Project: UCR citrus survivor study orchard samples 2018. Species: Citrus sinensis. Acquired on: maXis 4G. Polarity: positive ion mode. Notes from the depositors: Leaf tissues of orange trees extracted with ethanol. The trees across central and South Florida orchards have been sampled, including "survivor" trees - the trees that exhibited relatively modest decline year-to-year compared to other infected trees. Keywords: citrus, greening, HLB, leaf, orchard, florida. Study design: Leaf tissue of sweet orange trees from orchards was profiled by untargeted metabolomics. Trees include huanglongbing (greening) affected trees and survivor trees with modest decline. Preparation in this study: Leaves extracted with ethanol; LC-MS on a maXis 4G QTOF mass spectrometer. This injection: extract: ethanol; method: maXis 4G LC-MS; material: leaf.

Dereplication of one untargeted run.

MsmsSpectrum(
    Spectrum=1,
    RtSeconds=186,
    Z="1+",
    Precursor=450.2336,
    peaks=[(93.0694, 39, "C7H9+"), (107.0850, 22, "C8H11+"), (119.0857, 11, "C9H11+"), (121.1012, 100, "C9H13+"), (127.0383, 12, "C6H7O3+"), (145.0494, 12, "C6H9O4+"), (149.0962, 61, "C10H13O+"), (167.1069, 48, "C10H15O2+"), (293.1379, 26), (311.1490, 91), (312.1519, 14), (329.1596, 14, "C16H25O7+ (C4H11NO3 lost)"), (369.1521, 52), (382.1471, 15)]
)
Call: Likely formula C20H32O10 ([M+NH4]+, ion C20H36NO10+).
Structure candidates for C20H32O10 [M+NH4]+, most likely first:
- C=CC(C)(O)CCC=C(C)C(=O)OCC1OC(OC(C)(C)C(=O)O)C(O)C(O)C1O 21%
- none of these 79%

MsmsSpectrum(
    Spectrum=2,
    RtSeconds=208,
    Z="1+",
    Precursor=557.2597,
    peaks=[(133.0283, 6, "C8H5O2+"), (135.0439, 6, "C8H7O2+"), (151.0377, 5), (177.0907, 6, "C11H13O2+"), (203.1063, 5, "C13H15O2+"), (255.1385, 25, "C17H19O2+"), (256.1422, 4), (273.1490, 100, "C17H21O3+"), (274.1527, 17), (291.1592, 30, "C17H23O4+"), (292.1620, 6), (417.1932, 13), (435.2015, 16, "C23H31O8+ (C4H10O4 lost)"), (436.2060, 6)]
)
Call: Likely formula C27H40O12 ([M+H]+, ion C27H41O12+).

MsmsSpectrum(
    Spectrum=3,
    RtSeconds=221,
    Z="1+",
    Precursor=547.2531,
    peaks=[(147.1168, 31, "C11H15+"), (183.1186, 35), (197.1324, 35, "C15H17+"), (209.1340, 31), (337.1809, 32, "C22H25O3+"), (355.1943, 30), (405.2099, 54), (423.2174, 73, "C26H31O5+ (C3H8O5 lost)"), (433.2008, 42, "C27H29O5+ (C2H10O5 lost)"), (451.2097, 100, "C27H31O6+ (C2H8O4 lost)"), (469.2241, 85), (470.2248, 48), (487.2323, 59, "C27H35O8+ (C2H4O2 lost)"), (545.3328, 32)]
)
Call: Composition C29H39O10+; not identified further.

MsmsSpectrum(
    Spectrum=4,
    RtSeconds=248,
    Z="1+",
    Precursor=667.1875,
    peaks=[(361.0909, 5, "C18H17O8+"), (389.0876, 33, "C19H17O9+"), (390.0922, 6), (404.1122, 9), (419.1339, 100, "C21H23O9+"), (420.1364, 24), (421.1468, 5), (667.1884, 9, "C30H35O17+ precursor")]
)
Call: Likely formula C30H34O17 ([M+H]+, ion C30H35O17+). Class: Flavonoids.

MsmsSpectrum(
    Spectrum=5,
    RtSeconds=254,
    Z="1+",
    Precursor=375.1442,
    peaks=[(123.1159, 3, "C9H15+"), (150.0300, 9), (163.0775, 3), (165.1278, 7, "C11H17O+"), (178.0257, 7), (181.0126, 3, "C8H5O5+ (C12H18O2 lost)"), (183.1386, 5), (191.0720, 24), (196.0366, 23, "C9H8O5+•"), (211.0599, 68, "C10H11O5+ (C10H12O2 lost)"), (212.0629, 8), (229.1391, 3), (355.1800, 3), (375.1450, 100, "C20H23O7+ precursor")]
)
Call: Likely formula C20H22O7 ([M+H]+, ion C20H23O7+).

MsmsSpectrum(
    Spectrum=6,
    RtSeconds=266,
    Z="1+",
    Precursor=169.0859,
    peaks=[(79.0528, 11), (81.0698, 100, "C6H9+ (C3H4O3 lost)"), (107.0845, 9), (109.0651, 94, "C7H9O+ (C2H4O2 lost)"), (123.0630, 5), (123.0898, 9), (135.0715, 6), (137.0610, 11), (141.0906, 45, "C8H13O2+ (CO lost)"), (142.0957, 6), (150.0889, 4)]
)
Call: Composition C9H13O3+; not identified further.

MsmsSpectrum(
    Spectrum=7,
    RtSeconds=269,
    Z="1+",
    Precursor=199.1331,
    peaks=[(81.0716, 8), (95.0486, 7, "C6H7O+ (C5H12O2 lost)"), (111.0435, 41, "C6H7O2+ (C5H12O lost)"), (123.0420, 10), (125.0592, 18, "C7H9O2+ (C4H10O lost)"), (135.1203, 8), (141.0907, 8, "C8H13O2+ (C3H6O lost)"), (145.1011, 12, "C11H13+ (3 H2O lost)"), (155.0702, 22, "C8H11O3+ (C3H8 lost)"), (163.1128, 16), (169.0847, 10), (181.1224, 100, "C11H17O2+ (H2O lost)"), (182.1244, 23), (199.1322, 10, "C11H19O3+ precursor")]
)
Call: Composition C11H19O3+; not identified further.

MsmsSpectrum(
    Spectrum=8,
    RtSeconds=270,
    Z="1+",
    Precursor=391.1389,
    peaks=[(177.0559, 6), (183.0277, 8, "C8H7O5+"), (208.0349, 4), (211.0229, 19, "C9H7O6+ (C11H16O2 lost)"), (226.0475, 14, "C10H10O6+•"), (241.0707, 100, "C11H13O6+ (C9H10O2 lost)"), (242.0751, 11), (349.1432, 5), (389.1218, 5), (391.1400, 78, "C20H23O8+ precursor")]
)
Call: Likely formula C20H22O8 ([M+H]+, ion C20H23O8+).
Structure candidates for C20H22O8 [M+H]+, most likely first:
- COc1ccc(C=CC(=O)c2c(O)c(OC)c(OC)c(OC)c2OC)cc1O 13%
- COc1cc(C2CC(=O)c3c(OC)c(OC)c(OC)c(OC)c3O2)ccc1O (in silico) 4%
- COc1ccc(C2CC(=O)c3c(OC)c(OC)c(OC)c(OC)c3O2)cc1O (in silico) 3%
- none of these 80%

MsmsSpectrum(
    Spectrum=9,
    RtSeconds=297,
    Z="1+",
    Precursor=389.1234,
    peaks=[(165.0570, 4), (313.0748, 4), (315.0552, 4), (330.0717, 3), (331.0887, 3), (343.0458, 4), (349.1438, 17), (359.0752, 60, "C18H15O8+ (C2H6 lost)"), (360.0826, 6, "C18H16O8+•"), (361.0702, 2), (374.0963, 10), (387.1938, 3), (389.1240, 100, "C20H21O8+ precursor")]
)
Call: Likely formula C20H20O8 ([M+H]+, ion C20H21O8+).

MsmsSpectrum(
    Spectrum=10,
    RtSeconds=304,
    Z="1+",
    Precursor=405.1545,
    peaks=[(183.0289, 13, "C8H7O5+"), (191.0709, 5, "C11H11O3+"), (211.0235, 31, "C9H7O6+ (C12H18O2 lost)"), (226.0479, 20, "C10H10O6+•"), (241.0711, 100, "C11H13O6+ (C10H12O2 lost)"), (242.0743, 9), (403.1399, 16), (405.1553, 77, "C21H25O8+ precursor")]
)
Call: Likely formula C21H24O8 ([M+H]+, ion C21H25O8+).
Structure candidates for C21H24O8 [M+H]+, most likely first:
- Citromitin, COc1ccc(C2CC(=O)c3c(OC)c(OC)c(OC)c(OC)c3O2)cc1OC 41%
- COc1c(C)cc(C2CC(=O)c3c(OC)c(OC)c(OC)c(OC)c3O2)cc1O 5%
- COc1ccc(C=CC(=O)c2c(O)c(OC)c(OC)c(OC)c2OC)cc1OC 5%
- none of these 49%

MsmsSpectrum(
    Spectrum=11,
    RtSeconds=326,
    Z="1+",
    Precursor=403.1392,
    peaks=[(105.0346, 6), (165.0203, 4), (183.0270, 4), (285.0361, 4), (299.0542, 4, "C16H11O6+ (C5H12O2 lost)"), (327.0990, 4), (330.0726, 4), (335.1288, 6), (355.0778, 4), (358.0702, 8), (373.0912, 55, "C19H17O8+ (C2H6 lost)"), (374.0921, 17), (388.1122, 6), (403.1384, 100, "C21H23O8+ precursor")]
)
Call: Likely formula C21H22O8 ([M+H]+, ion C21H23O8+). Class: Flavonoids.
Structure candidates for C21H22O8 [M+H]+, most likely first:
- Hexamethylquercetagetin, COc1ccc(-c2oc3cc(OC)c(OC)c(OC)c3c(=O)c2OC)cc1OC 7%
- Nobiletin, COc1ccc(-c2cc(=O)c3c(OC)c(OC)c(OC)c(OC)c3o2)cc1OC 5%
- COc1ccc(OC)c(-c2cc(=O)c3c(OC)c(OC)c(OC)c(OC)c3o2)c1 4%
- none of these 84%

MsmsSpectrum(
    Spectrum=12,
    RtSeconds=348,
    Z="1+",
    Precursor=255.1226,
    peaks=[(121.0634, 31), (124.0843, 7), (149.0603, 100, "C9H9O2+ (C4H10O3 lost)"), (150.0663, 25), (153.0897, 12), (167.1036, 10), (181.0854, 36, "C10H13O3+ (C3H6O2 lost)"), (182.0917, 9), (188.0663, 7), (195.1044, 17), (199.0978, 10), (201.0556, 11), (227.1283, 30, "C12H19O4+ (CO lost)"), (229.0451, 14)]
)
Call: Composition C13H19O5+; not identified further.

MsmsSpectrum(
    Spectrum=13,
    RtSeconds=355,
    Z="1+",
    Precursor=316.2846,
    peaks=[(81.0708, 2, "C6H9+"), (95.0846, 4, "C7H11+"), (107.0857, 2, "C8H11+"), (109.1026, 1), (121.1015, 2, "C9H13+ (C9H25NO3 lost)"), (135.1159, 2, "C10H15+ (C8H23NO3 lost)"), (262.2511, 3), (263.2381, 2), (269.1381, 4), (280.2657, 11), (281.2683, 4), (298.2748, 17, "C18H36NO2+ (H2O lost)"), (299.2719, 2), (316.2856, 100, "C18H38NO3+ precursor")]
)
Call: Composition C18H38NO3+; not identified further.

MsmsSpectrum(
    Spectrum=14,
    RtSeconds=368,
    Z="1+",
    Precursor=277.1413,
    peaks=[(83.0102, 16, "C2H4NaO2+ (C12H18O2 lost)"), (93.0700, 14, "C7H9+ (C7H13NaO4 lost)"), (135.1194, 12), (168.1128, 9), (217.1205, 73, "C12H18NaO2+ (C2H4O2 lost)"), (218.1354, 5), (230.0536, 7), (232.9947, 5), (234.0493, 9), (241.0571, 8), (247.0889, 6), (257.0719, 5), (274.0945, 6), (277.1401, 100, "C14H22NaO4+ precursor")]
)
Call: Composition C14H22NaO4+; not identified further.
Structure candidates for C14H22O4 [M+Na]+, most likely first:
- CCC1=CC(OC(C)=O)CC(C)(C)C1C(=O)OC 5%
- CC(=O)OCC1C(C)C=CC(C)C1COC(C)=O 4%
- CCC1(C)CC(OC(C)=O)C=C(C)C1C(=O)OC 4%
- none of these 87%

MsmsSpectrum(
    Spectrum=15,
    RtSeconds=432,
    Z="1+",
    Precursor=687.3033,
    peaks=[(173.0824, 18), (316.1049, 15), (553.2444, 18), (581.2484, 17), (609.2748, 21, "C33H37N8O2S+ (C3H4F2 lost)"), (611.2753, 15, "C35H37F2N6S+ (CH4N2O2 lost)"), (623.2493, 26, "C34H33F2N8S+ (C2H8O2 lost)"), (627.2658, 19, "C33H36FN8O2S+ (C3H5F lost)"), (655.2795, 100, "C35H37F2N8OS+ (CH4O lost)"), (656.2157, 14), (656.2836, 31), (657.2809, 23), (685.3194, 14), (687.3029, 86, "C36H41F2N8O2S+ precursor")]
)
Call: Level 4: C36H40F2N8O2S | [M+H]+.

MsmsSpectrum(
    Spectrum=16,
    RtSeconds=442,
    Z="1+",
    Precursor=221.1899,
    peaks=[(81.0698, 15, "C6H9+ (C9H16O lost)"), (93.0725, 17), (95.0856, 11, "C7H11+ (C8H14O lost)"), (107.0848, 19, "C8H11+ (C7H14O lost)"), (135.1157, 10), (147.1172, 17, "C11H15+ (C4H10O lost)"), (151.1130, 14), (161.0969, 75), (161.1320, 13, "C12H17+ (C3H8O lost)"), (163.1500, 11), (190.1151, 10), (197.0926, 21), (203.1800, 100, "C15H23+ (H2O lost)"), (221.1937, 41)]
)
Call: Composition C15H25O+; not identified further.
Structure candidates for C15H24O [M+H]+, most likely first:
- b-Caryophyllene oxide, C=C1CCC2OC2(C)CCC2C1CC2(C)C 7%
- Nootkatol, C=C(C)C1CCC2=CC(O)CC(C)C2(C)C1 3%
- none of these 90%

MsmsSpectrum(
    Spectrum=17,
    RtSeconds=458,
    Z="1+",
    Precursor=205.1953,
    peaks=[(81.0679, 22), (97.0998, 15), (106.0741, 11), (107.0853, 17, "C8H11+ (C7H14 lost)"), (109.1015, 23, "C8H13+ (C7H12 lost)"), (121.1006, 87, "C9H13+ (C6H12 lost)"), (122.1033, 12), (123.1149, 13), (124.1207, 11), (135.1178, 16), (136.1243, 12), (149.1315, 42, "C11H17+ (C4H8 lost)"), (163.1571, 10), (205.1949, 100, "C15H25+ precursor")]
)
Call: Composition C15H25+; not identified further.

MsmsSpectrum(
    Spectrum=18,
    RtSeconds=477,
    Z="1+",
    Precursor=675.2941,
    peaks=[(81.0318, 7, "C3H6NaO+"), (89.0599, 8), (243.1668, 12), (308.1467, 8), (308.1821, 5), (309.1787, 7), (309.2045, 6, "C16H30NaO4+"), (349.0892, 6, "C15H18NaO8+"), (349.1424, 100, "C22H21O4+"), (350.1466, 26), (367.1564, 7), (391.1376, 6), (493.8463, 5), (632.2422, 5)]
)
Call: Likely formula C20H22O4 ([2M+Na]+, ion C40H44NaO8+). This ion alone may not settle the call.

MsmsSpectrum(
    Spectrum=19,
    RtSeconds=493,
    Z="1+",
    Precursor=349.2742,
    peaks=[(119.0870, 1), (121.1026, 1), (123.0802, 8, "C8H11O+"), (124.0844, 1), (135.0806, 1, "C9H11O+"), (135.1154, 1), (137.0954, 1, "C9H13O+"), (149.1333, 1, "C11H17+"), (161.1328, 1, "C12H17+ (C10H20O3 lost)"), (179.1438, 5, "C12H19O+ (C10H18O2 lost)"), (293.2117, 9, "C18H29O3+ (C4H8 lost)"), (294.2100, 1), (331.2618, 1, "C22H35O2+ (H2O lost)"), (349.2746, 100, "C22H37O3+ precursor")]
)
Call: Composition C22H37O3+; not identified further.
Structure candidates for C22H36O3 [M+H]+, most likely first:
- CCCC=Cc1oc(CCCCCCCCCCC(=O)O)c(C)c1C 16%
- none of these 84%

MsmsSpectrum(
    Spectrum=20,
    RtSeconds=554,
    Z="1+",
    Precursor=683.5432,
    peaks=[(350.2579, 8), (350.7608, 5), (353.2663, 100, "C19H38NaO4+"), (354.2709, 23), (515.4000, 5)]
)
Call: Composition C38H76NaO8+; not identified further.

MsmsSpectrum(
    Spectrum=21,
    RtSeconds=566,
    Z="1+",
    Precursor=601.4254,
    peaks=[(93.0690, 33, "C7H9+"), (107.0864, 45, "C8H11+"), (119.0845, 41, "C9H11+"), (121.1002, 57, "C9H13+"), (145.1008, 70, "C11H13+"), (157.1010, 36, "C12H13+"), (159.1171, 42, "C12H15+"), (167.1071, 66, "C10H15O2+"), (197.1311, 40), (221.1556, 39), (233.1521, 33), (565.4020, 37, "C40H53O2+ (2 H2O lost)"), (583.4146, 67, "C40H55O3+ (H2O lost)"), (601.4257, 100, "C40H57O4+ precursor")]
)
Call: Composition C40H57O4+; not identified further. Class: Prenol lipids.

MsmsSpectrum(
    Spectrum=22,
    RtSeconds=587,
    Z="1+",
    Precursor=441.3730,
    peaks=[(95.0851, 30, "C7H11+"), (121.1003, 43, "C9H13+"), (123.1174, 26, "C9H15+"), (133.1009, 27, "C10H13+"), (137.1330, 24, "C10H17+"), (159.1157, 23), (175.1482, 23, "C13H19+"), (205.1945, 26, "C15H25+"), (219.1723, 23), (235.1718, 40), (405.3506, 91, "C30H45+ (2 H2O lost)"), (423.3633, 100, "C30H47O+ (H2O lost)"), (424.3673, 30), (441.3747, 100, "C30H49O2+ precursor")]
)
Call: Likely formula C30H48O2 ([M+H]+, ion C30H49O2+).

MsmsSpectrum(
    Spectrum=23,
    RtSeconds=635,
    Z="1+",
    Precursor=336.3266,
    peaks=[(81.0699, 30, "C6H9+"), (83.0844, 26), (95.0851, 38, "C7H11+"), (97.1026, 14), (109.1005, 31, "C8H13+"), (123.1176, 15, "C9H15+"), (135.1156, 15), (149.1338, 15), (161.1335, 16), (175.1449, 15), (301.2960, 14), (319.2995, 100, "C22H39O+ (NH3 lost)"), (320.3027, 33), (336.3257, 98, "C22H42NO+ precursor")]
)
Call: Composition C22H42NO+; not identified further.
